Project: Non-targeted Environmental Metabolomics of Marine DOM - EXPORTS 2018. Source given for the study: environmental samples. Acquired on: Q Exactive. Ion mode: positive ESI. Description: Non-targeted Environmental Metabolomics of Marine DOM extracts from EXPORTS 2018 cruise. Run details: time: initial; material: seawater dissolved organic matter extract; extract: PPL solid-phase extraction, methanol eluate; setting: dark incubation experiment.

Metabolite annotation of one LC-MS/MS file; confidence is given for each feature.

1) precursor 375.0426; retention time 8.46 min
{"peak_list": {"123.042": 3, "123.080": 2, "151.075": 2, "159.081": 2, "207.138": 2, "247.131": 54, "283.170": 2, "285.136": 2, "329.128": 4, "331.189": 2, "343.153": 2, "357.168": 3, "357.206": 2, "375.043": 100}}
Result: Unknown.

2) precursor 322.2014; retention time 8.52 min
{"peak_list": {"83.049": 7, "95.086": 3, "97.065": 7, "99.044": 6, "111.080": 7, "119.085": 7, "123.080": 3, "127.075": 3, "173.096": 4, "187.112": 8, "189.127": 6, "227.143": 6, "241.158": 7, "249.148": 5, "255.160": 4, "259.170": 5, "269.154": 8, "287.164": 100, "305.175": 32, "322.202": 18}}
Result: C18H28NO4+; most likely C18H24O4 as [M+NH4]+. No structure assigned.
Chance of each structure for C18H24O4 [M+NH4]+: CC1=CC(=O)C(C)(CCC(=O)O)C2C3CC4CC12CC4(C)O3 (0.14) | CC(C=CC1(O)C(C)=C(C2CC2)C(=O)CC1(C)C)=CC(=O)O (0.13) | C=CCC1=C(C)C(O)(C=CC(C)=CC(=O)O)C(C)(C)CC1=O (0.06) | CC12CCC34CC3(CC(=O)O)C(=O)CCC4C1(C)CCC2=O (0.06) | other (0.61)
Fragment ions: m/z 83.049 C5H7O+ | m/z 97.065 C6H9O+ | m/z 99.044 C5H7O2+ | m/z 111.080 C7H11O+ | m/z 119.085 C9H11+ | m/z 187.112 C13H15O+ | m/z 189.127 C13H17O+ | m/z 227.143 C16H19O+ (loss of C2H9NO3) | m/z 241.158 C17H21O+ (loss of CH7NO3) | m/z 249.148 C15H21O3+ (loss of C3H7NO) | m/z 255.160 C14H23O4+ (loss of C4H5N) | m/z 259.170 C17H23O2+ (loss of CH5NO2) | m/z 269.154 C18H21O2+ (loss of 2 H2O + NH3) | m/z 287.164 C18H23O3+ (loss of H2O + NH3) | m/z 305.175 C18H25O4+ (loss of NH3) | m/z 322.202 C18H28NO4+ precursor

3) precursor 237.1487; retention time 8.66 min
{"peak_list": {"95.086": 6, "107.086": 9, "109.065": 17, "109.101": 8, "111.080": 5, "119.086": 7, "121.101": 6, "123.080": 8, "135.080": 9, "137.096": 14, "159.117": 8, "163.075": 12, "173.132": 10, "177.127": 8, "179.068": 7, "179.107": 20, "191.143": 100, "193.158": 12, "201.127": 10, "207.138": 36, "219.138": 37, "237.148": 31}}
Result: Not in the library, but it fragments like Terrecyclic Acid (C=C1C(=O)CC2C3CCC(C(=O)O)C12CC3(C)C) offset by -12.0000 = -C. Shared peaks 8, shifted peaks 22. So [M+H]+ of C14H20O3. The formula is firmer than the structure.
Fragment ions: m/z 95.086 C7H11+ | m/z 107.086 C8H11+ | m/z 109.065 C7H9O+ | m/z 109.101 C8H13+ | m/z 111.080 C7H11O+ | m/z 119.086 C9H11+ | m/z 121.101 C9H13+ | m/z 135.080 C9H11O+ | m/z 159.117 C12H15+ (loss of C2H6O3) | m/z 163.075 C10H11O2+ (loss of C4H10O) | m/z 173.132 C13H17+ (loss of CH2O2 + H2O) | m/z 177.127 C12H17O+ (loss of C2H4O2) | m/z 191.143 C13H19O+ (loss of CH2O2) | m/z 201.127 C14H17O+ (loss of 2 H2O) | m/z 207.138 C13H19O2+ (loss of CH2O) | m/z 219.138 C14H19O2+ (loss of H2O) | m/z 237.148 C14H21O3+ precursor

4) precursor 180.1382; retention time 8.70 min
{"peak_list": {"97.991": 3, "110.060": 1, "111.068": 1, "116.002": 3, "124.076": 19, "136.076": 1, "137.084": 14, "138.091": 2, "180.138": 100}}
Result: Ion formula C11H18NO+; adduct and structure open.
Fragment ions: m/z 110.060 C6H8NO+ (loss of C5H10) | m/z 124.076 C7H10NO+ (loss of C4H8) | m/z 136.076 C8H10NO+ (loss of C3H8) | m/z 137.084 C8H11NO+• | m/z 138.091 C8H12NO+ (loss of C3H6) | m/z 180.138 C11H18NO+ precursor

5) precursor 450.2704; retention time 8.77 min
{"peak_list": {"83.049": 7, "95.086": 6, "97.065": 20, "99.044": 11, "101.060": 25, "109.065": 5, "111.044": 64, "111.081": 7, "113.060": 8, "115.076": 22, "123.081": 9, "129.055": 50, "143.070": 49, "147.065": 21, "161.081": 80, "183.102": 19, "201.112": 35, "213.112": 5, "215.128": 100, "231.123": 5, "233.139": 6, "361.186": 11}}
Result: C21H40NO9+; most likely C21H36O9 as [M+NH4]+. No structure assigned.
Fragment ions: m/z 83.049 C5H7O+ | m/z 95.086 C7H11+ | m/z 97.065 C6H9O+ | m/z 99.044 C5H7O2+ | m/z 101.060 C5H9O2+ | m/z 109.065 C7H9O+ | m/z 111.044 C6H7O2+ | m/z 111.081 C7H11O+ | m/z 113.060 C6H9O2+ | m/z 115.076 C6H11O2+ | m/z 129.055 C6H9O3+ | m/z 143.070 C7H11O3+ | m/z 147.065 C6H11O4+ | m/z 161.081 C7H13O4+ | m/z 183.102 C10H15O3+ | m/z 201.112 C10H17O4+ | m/z 213.112 C11H17O4+ | m/z 215.128 C11H19O4+ | m/z 231.123 C11H19O5+ | m/z 233.139 C11H21O5+ | m/z 361.186 C17H29O8+ (loss of C4H11NO)

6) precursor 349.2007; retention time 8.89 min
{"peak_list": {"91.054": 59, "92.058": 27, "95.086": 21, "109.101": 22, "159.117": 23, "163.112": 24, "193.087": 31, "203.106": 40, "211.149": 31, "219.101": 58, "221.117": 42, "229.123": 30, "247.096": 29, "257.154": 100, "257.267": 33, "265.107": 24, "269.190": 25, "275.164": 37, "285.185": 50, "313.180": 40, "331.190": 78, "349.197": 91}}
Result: Ion formula C20H29O5+; adduct and structure open.
Fragment ions: m/z 91.054 C7H7+ | m/z 95.086 C7H11+ | m/z 109.101 C8H13+ | m/z 159.117 C12H15+ | m/z 163.112 C11H15O+ | m/z 193.087 C11H13O3+ | m/z 203.106 C13H15O2+ | m/z 211.149 C16H19+ | m/z 219.101 C13H15O3+ | m/z 221.117 C13H17O3+ | m/z 229.123 C15H17O2+ | m/z 247.096 C14H15O4+ | m/z 257.154 C17H21O2+ (loss of C3H8O3) | m/z 265.107 C14H17O5+ (loss of C6H12) | m/z 269.190 C19H25O+ (loss of CH4O4) | m/z 275.164 C17H23O3+ (loss of C3H6O2) | m/z 285.185 C19H25O2+ (loss of CH2O2 + H2O) | m/z 313.180 C20H25O3+ (loss of 2 H2O) | m/z 331.190 C20H27O4+ (loss of H2O) | m/z 349.197 C20H29O5+ precursor

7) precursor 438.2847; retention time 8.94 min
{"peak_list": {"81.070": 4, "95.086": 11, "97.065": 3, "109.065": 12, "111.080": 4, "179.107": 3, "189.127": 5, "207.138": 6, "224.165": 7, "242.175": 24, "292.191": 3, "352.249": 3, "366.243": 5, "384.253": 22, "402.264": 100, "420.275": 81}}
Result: Ion formula C24H40NO6+; adduct and structure open.
Fragment ions: m/z 95.086 C7H11+ | m/z 109.065 C7H9O+ | m/z 111.080 C7H11O+ | m/z 189.127 C13H17O+ | m/z 207.138 C13H19O2+ | m/z 224.165 C13H22NO2+ | m/z 242.175 C13H24NO3+ | m/z 366.243 C24H32NO2+ (loss of H8O4) | m/z 384.253 C24H34NO3+ (loss of 3 H2O) | m/z 402.264 C24H36NO4+ (loss of 2 H2O) | m/z 420.275 C24H38NO5+ (loss of H2O)

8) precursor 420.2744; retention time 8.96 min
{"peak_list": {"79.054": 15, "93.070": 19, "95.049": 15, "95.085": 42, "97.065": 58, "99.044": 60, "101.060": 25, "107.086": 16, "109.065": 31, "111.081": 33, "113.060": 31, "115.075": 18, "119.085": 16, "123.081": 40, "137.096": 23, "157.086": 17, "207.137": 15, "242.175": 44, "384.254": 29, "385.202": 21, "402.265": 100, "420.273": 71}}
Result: Ion formula C24H38NO5+; adduct and structure open.
Fragment ions: m/z 79.054 C6H7+ | m/z 93.070 C7H9+ | m/z 95.049 C6H7O+ | m/z 95.085 C7H11+ | m/z 97.065 C6H9O+ | m/z 99.044 C5H7O2+ | m/z 101.060 C5H9O2+ | m/z 107.086 C8H11+ | m/z 109.065 C7H9O+ | m/z 111.081 C7H11O+ | m/z 113.060 C6H9O2+ | m/z 115.075 C6H11O2+ | m/z 119.085 C9H11+ | m/z 137.096 C9H13O+ | m/z 157.086 C8H13O3+ | m/z 242.175 C13H24NO3+ | m/z 384.254 C24H34NO3+ (loss of 2 H2O) | m/z 402.265 C24H36NO4+ (loss of H2O) | m/z 420.273 C24H38NO5+ precursor

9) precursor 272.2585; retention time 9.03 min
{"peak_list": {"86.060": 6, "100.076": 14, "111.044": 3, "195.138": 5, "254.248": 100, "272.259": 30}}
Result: C16H34NO2+; most likely C16H33NO2 as [M+H]+. No structure assigned.
Fragment ions: m/z 86.060 C4H8NO+ | m/z 100.076 C5H10NO+ | m/z 254.248 C16H32NO+ (loss of H2O) | m/z 272.259 C16H34NO2+ precursor

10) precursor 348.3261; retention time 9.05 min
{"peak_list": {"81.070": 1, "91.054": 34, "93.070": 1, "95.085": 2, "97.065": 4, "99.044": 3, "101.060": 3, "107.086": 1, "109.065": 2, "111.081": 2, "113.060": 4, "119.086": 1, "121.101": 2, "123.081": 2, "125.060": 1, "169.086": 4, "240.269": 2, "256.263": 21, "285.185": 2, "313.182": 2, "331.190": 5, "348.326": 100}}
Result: Ion formula C23H42NO+; adduct and structure open. Class: Benzene and substituted derivatives.
Fragment ions: m/z 81.070 C6H9+ | m/z 91.054 C7H7+ | m/z 95.085 C7H11+ | m/z 97.065 C6H9O+ | m/z 109.065 C7H9O+ | m/z 111.081 C7H11O+ | m/z 121.101 C9H13+ | m/z 240.269 C16H34N+ | m/z 256.263 C16H34NO+ (loss of C7H8) | m/z 348.326 C23H42NO+ precursor

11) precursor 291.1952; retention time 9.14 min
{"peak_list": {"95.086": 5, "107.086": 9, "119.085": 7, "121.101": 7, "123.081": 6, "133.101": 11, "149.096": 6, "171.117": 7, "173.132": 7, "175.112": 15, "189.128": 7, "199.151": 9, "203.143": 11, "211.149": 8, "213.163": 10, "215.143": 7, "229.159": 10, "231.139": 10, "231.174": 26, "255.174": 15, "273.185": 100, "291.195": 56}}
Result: C18H27O3+; most likely C18H26O3 as [M+H]+. No structure assigned.
Fragment ions: m/z 95.086 C7H11+ | m/z 107.086 C8H11+ | m/z 119.085 C9H11+ | m/z 121.101 C9H13+ | m/z 133.101 C10H13+ | m/z 149.096 C10H13O+ | m/z 171.117 C13H15+ | m/z 173.132 C13H17+ | m/z 175.112 C12H15O+ | m/z 189.128 C13H17O+ | m/z 203.143 C14H19O+ (loss of C4H8O2) | m/z 211.149 C16H19+ (loss of C2H8O3) | m/z 213.163 C16H21+ (loss of C2H6O3) | m/z 215.143 C15H19O+ (loss of C3H8O2) | m/z 229.159 C16H21O+ (loss of C2H6O2) | m/z 231.139 C15H19O2+ (loss of C3H8O) | m/z 231.174 C16H23O+ (loss of C2H4O2) | m/z 255.174 C18H23O+ (loss of 2 H2O) | m/z 273.185 C18H25O2+ (loss of H2O) | m/z 291.195 C18H27O3+ precursor

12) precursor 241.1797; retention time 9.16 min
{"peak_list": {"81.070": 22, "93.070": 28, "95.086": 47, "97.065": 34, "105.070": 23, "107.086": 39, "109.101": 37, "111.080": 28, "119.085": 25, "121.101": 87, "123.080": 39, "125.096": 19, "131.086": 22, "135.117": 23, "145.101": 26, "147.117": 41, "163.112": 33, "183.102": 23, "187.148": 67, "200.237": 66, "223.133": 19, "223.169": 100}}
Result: Ion formula C14H25O3+; adduct and structure open.
Fragment ions: m/z 81.070 C6H9+ | m/z 93.070 C7H9+ | m/z 95.086 C7H11+ | m/z 97.065 C6H9O+ | m/z 105.070 C8H9+ | m/z 107.086 C8H11+ | m/z 109.101 C8H13+ | m/z 111.080 C7H11O+ | m/z 119.085 C9H11+ | m/z 121.101 C9H13+ | m/z 125.096 C8H13O+ | m/z 131.086 C10H11+ | m/z 135.117 C10H15+ | m/z 145.101 C11H13+ (loss of C3H12O3) | m/z 147.117 C11H15+ (loss of C3H10O3) | m/z 163.112 C11H15O+ (loss of C3H10O2) | m/z 183.102 C10H15O3+ (loss of C4H10) | m/z 187.148 C14H19+ (loss of 3 H2O) | m/z 223.169 C14H23O2+ (loss of H2O)

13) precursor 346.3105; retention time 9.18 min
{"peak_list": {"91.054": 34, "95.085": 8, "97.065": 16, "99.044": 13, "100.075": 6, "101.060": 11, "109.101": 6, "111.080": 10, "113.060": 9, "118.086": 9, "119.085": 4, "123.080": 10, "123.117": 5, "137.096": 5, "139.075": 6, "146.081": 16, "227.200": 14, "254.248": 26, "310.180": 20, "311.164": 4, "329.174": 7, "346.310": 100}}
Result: Ion formula C23H40NO+; adduct and structure open.
Fragment ions: m/z 91.054 C7H7+ | m/z 95.085 C7H11+ | m/z 97.065 C6H9O+ | m/z 100.075 C5H10NO+ | m/z 109.101 C8H13+ | m/z 111.080 C7H11O+ | m/z 119.085 C9H11+ | m/z 123.117 C9H15+ | m/z 137.096 C9H13O+ | m/z 254.248 C16H32NO+ (loss of C7H8) | m/z 346.310 C23H40NO+ precursor

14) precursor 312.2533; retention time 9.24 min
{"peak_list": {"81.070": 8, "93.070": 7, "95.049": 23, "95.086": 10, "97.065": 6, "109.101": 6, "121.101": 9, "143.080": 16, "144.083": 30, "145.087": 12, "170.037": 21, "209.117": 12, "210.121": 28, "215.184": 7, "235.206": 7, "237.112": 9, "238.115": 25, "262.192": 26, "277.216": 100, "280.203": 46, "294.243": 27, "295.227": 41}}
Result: Ion formula C18H34NO3+; adduct and structure open.
Fragment ions: m/z 81.070 C6H9+ | m/z 93.070 C7H9+ | m/z 95.049 C6H7O+ | m/z 95.086 C7H11+ | m/z 97.065 C6H9O+ | m/z 109.101 C8H13+ | m/z 121.101 C9H13+ | m/z 235.206 C16H27O+ (loss of C2H7NO2) | m/z 262.192 C17H26O2+• | m/z 277.216 C18H29O2+ (loss of H2O + NH3) | m/z 280.203 C17H28O3+• | m/z 294.243 C18H32NO2+ (loss of H2O) | m/z 295.227 C18H31O3+ (loss of NH3)

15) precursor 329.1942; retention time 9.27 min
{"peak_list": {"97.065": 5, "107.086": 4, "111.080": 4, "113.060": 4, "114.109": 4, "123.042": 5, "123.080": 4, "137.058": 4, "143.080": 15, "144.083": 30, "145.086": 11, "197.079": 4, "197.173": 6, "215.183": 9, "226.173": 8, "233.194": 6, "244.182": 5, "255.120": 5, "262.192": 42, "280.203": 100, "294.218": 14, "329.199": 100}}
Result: No annotation.

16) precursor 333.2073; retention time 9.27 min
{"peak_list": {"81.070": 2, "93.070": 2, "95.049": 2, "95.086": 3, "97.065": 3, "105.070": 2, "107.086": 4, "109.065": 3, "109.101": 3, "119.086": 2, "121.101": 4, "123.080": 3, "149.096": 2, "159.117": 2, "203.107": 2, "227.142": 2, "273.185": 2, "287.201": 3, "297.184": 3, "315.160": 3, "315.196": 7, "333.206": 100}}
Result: Ion formula C20H29O4+; adduct and structure open.
Fragment ions: m/z 81.070 C6H9+ | m/z 93.070 C7H9+ | m/z 95.049 C6H7O+ | m/z 95.086 C7H11+ | m/z 97.065 C6H9O+ | m/z 105.070 C8H9+ | m/z 107.086 C8H11+ | m/z 109.065 C7H9O+ | m/z 109.101 C8H13+ | m/z 119.086 C9H11+ | m/z 121.101 C9H13+ | m/z 149.096 C10H13O+ | m/z 159.117 C12H15+ | m/z 203.107 C13H15O2+ | m/z 227.142 C16H19O+ | m/z 273.185 C18H25O2+ (loss of C2H4O2) | m/z 287.201 C19H27O2+ (loss of CH2O2) | m/z 297.184 C20H25O2+ (loss of 2 H2O) | m/z 315.196 C20H27O3+ (loss of H2O) | m/z 333.206 C20H29O4+ precursor

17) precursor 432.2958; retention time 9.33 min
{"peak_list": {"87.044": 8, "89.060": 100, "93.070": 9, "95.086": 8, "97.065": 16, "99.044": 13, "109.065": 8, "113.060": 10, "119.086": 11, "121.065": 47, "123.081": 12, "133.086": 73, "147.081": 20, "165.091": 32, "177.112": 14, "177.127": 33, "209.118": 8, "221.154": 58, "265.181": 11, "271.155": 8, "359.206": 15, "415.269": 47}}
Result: C22H42NO7+; most likely C22H38O7 as [M+NH4]+. No structure assigned.
Chance of each structure for C22H38O7 [M+NH4]+: CC(C)(C)c1ccc(OCCOCCOCCOCCOCCOCCO)cc1 (in silico) (0.13) | other (0.87)
Fragment ions: m/z 87.044 C4H7O2+ | m/z 89.060 C4H9O2+ | m/z 93.070 C7H9+ | m/z 95.086 C7H11+ | m/z 97.065 C6H9O+ | m/z 99.044 C5H7O2+ | m/z 109.065 C7H9O+ | m/z 113.060 C6H9O2+ | m/z 119.086 C9H11+ | m/z 121.065 C8H9O+ | m/z 133.086 C6H13O3+ | m/z 147.081 C10H11O+ | m/z 165.091 C10H13O2+ | m/z 177.112 C8H17O4+ | m/z 177.127 C12H17O+ | m/z 209.118 C12H17O3+ | m/z 221.154 C14H21O2+ | m/z 271.155 C14H23O5+ | m/z 359.206 C18H31O7+ (loss of C4H11N) | m/z 415.269 C22H39O7+ (loss of NH3)

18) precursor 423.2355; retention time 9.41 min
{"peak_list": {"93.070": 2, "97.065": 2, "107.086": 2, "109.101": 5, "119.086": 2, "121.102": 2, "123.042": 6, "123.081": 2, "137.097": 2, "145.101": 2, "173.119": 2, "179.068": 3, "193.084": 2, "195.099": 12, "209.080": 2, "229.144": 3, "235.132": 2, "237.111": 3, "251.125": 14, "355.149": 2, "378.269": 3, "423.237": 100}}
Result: C21H36NaO7+; most likely C21H36O7 as [M+Na]+. No structure assigned.
Fragment ions: m/z 93.070 C7H9+ | m/z 97.065 C6H9O+ | m/z 107.086 C8H11+ | m/z 109.101 C8H13+ | m/z 119.086 C9H11+ | m/z 121.102 C9H13+ | m/z 123.042 C5H8NaO2+ | m/z 137.097 C9H13O+ | m/z 145.101 C11H13+ | m/z 179.068 C8H12NaO3+ | m/z 193.084 C9H14NaO3+ | m/z 195.099 C9H16NaO3+ | m/z 209.080 C9H14NaO4+ | m/z 229.144 C12H21O4+ | m/z 235.132 C12H20NaO3+ | m/z 237.111 C11H18NaO4+ | m/z 251.125 C12H20NaO4+ | m/z 423.237 C21H36NaO7+ precursor

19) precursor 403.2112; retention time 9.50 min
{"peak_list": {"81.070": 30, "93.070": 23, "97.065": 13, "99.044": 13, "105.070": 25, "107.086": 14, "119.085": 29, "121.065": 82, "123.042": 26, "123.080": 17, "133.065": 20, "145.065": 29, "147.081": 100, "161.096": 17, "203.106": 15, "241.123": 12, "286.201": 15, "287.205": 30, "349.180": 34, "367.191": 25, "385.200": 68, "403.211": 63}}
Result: Ion formula C23H31O6+; adduct and structure open.
Fragment ions: m/z 81.070 C6H9+ | m/z 93.070 C7H9+ | m/z 97.065 C6H9O+ | m/z 99.044 C5H7O2+ | m/z 105.070 C8H9+ | m/z 107.086 C8H11+ | m/z 119.085 C9H11+ | m/z 121.065 C8H9O+ | m/z 133.065 C9H9O+ | m/z 145.065 C10H9O+ | m/z 147.081 C10H11O+ | m/z 161.096 C11H13O+ | m/z 203.106 C13H15O2+ | m/z 241.123 C16H17O2+ | m/z 349.180 C23H25O3+ (loss of 3 H2O) | m/z 367.191 C23H27O4+ (loss of 2 H2O) | m/z 385.200 C23H29O5+ (loss of H2O) | m/z 403.211 C23H31O6+ precursor

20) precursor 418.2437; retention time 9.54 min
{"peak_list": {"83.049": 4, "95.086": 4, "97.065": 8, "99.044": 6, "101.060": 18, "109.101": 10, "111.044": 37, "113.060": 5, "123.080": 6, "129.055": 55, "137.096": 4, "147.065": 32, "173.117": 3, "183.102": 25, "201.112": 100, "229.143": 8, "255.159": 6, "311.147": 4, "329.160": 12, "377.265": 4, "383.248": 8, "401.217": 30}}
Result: Ion formula C20H36NO8+; adduct and structure open.
Fragment ions: m/z 83.049 C5H7O+ | m/z 95.086 C7H11+ | m/z 97.065 C6H9O+ | m/z 99.044 C5H7O2+ | m/z 101.060 C5H9O2+ | m/z 109.101 C8H13+ | m/z 111.044 C6H7O2+ | m/z 113.060 C6H9O2+ | m/z 129.055 C6H9O3+ | m/z 147.065 C6H11O4+ | m/z 183.102 C10H15O3+ | m/z 201.112 C10H17O4+ | m/z 229.143 C12H21O4+ | m/z 255.159 C14H23O4+ | m/z 329.160 C16H25O7+ (loss of C4H11NO) | m/z 401.217 C20H33O8+ (loss of NH3)

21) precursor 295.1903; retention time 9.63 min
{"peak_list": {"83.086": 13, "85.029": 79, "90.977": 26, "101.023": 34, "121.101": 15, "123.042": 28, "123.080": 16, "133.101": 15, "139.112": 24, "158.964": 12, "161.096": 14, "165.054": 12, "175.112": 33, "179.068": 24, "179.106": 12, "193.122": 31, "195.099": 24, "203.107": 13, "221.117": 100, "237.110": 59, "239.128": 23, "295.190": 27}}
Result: Ion formula C17H27O4+; adduct and structure open.
Fragment ions: m/z 83.086 C6H11+ | m/z 85.029 C4H5O2+ | m/z 101.023 C4H5O3+ | m/z 121.101 C9H13+ | m/z 133.101 C10H13+ | m/z 139.112 C9H15O+ | m/z 161.096 C11H13O+ | m/z 165.054 C9H9O3+ | m/z 175.112 C12H15O+ | m/z 179.106 C11H15O2+ | m/z 193.122 C12H17O2+ | m/z 221.117 C13H17O3+ (loss of C4H10O) | m/z 239.128 C13H19O4+ (loss of C4H8) | m/z 295.190 C17H27O4+ precursor

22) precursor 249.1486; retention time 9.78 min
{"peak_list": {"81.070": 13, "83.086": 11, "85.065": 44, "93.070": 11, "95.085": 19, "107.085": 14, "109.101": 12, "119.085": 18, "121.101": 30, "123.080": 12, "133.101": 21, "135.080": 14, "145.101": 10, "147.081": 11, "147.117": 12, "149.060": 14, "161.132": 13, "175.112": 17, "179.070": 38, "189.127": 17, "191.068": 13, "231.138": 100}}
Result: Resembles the [M+H-H2O]+ spectrum of 9a-hydroxy-3,4a,5-trimethyl-5,6,7,8,8a,9-hexahydro-4H-benzo[f][1]benzofuran-2-one (CC1=C2CC3(C)C(C)CCCC3CC2(O)OC1=O, m/z 233.1536); the precursor differs by +O. 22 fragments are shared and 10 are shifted. That gives C15H21O3+. The formula is firmer than the structure.
Fragment ions: m/z 81.070 C6H9+ | m/z 83.086 C6H11+ | m/z 85.065 C5H9O+ | m/z 93.070 C7H9+ | m/z 95.085 C7H11+ | m/z 107.085 C8H11+ | m/z 109.101 C8H13+ | m/z 119.085 C9H11+ | m/z 121.101 C9H13+ | m/z 133.101 C10H13+ | m/z 135.080 C9H11O+ | m/z 145.101 C11H13+ | m/z 147.081 C10H11O+ | m/z 147.117 C11H15+ | m/z 149.060 C9H9O2+ | m/z 175.112 C12H15O+ (loss of C3H6O2) | m/z 179.070 C10H11O3+ (loss of C5H10) | m/z 231.138 C15H19O2+ (loss of H2O)

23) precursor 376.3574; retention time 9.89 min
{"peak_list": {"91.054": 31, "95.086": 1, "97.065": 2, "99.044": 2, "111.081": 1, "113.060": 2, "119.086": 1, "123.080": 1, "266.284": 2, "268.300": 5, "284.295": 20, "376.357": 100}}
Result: C25H46NO+; most likely C25H46NO as [M]+. No structure assigned. Class: Benzene and substituted derivatives.
Fragment ions: m/z 91.054 C7H7+ | m/z 97.065 C6H9O+ | m/z 266.284 C18H36N+ | m/z 268.300 C18H38N+ | m/z 284.295 C18H38NO+ (loss of C7H8) | m/z 376.357 C25H46NO+ precursor

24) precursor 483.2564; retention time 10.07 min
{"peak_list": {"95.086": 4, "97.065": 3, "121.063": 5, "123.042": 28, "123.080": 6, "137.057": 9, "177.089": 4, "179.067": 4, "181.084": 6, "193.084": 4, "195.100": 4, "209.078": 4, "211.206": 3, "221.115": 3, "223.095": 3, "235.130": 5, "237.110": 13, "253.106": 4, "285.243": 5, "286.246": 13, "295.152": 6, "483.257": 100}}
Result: C23H40NaO9+; most likely C23H40O9 as [M+Na]+. No structure assigned.
Fragment ions: m/z 95.086 C7H11+ | m/z 97.065 C6H9O+ | m/z 121.063 C6H10NaO+ | m/z 123.042 C5H8NaO2+ | m/z 137.057 C6H10NaO2+ | m/z 177.089 C9H14NaO2+ | m/z 179.067 C8H12NaO3+ | m/z 181.084 C8H14NaO3+ | m/z 193.084 C9H14NaO3+ | m/z 195.100 C9H16NaO3+ | m/z 209.078 C9H14NaO4+ | m/z 211.206 C14H27O+ | m/z 221.115 C11H18NaO3+ | m/z 223.095 C10H16NaO4+ | m/z 235.130 C12H20NaO3+ | m/z 237.110 C11H18NaO4+ | m/z 253.106 C11H18NaO5+ | m/z 285.243 C17H33O3+ | m/z 295.152 C14H24NaO5+ | m/z 483.257 C23H40NaO9+ precursor

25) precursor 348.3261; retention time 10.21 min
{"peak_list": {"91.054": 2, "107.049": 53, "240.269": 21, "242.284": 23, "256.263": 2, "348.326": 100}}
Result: Ion formula C23H42NO+; adduct and structure open.
Fragment ions: m/z 107.049 C7H7O+ | m/z 240.269 C16H34N+ | m/z 242.284 C16H36N+ | m/z 348.326 C23H42NO+ precursor
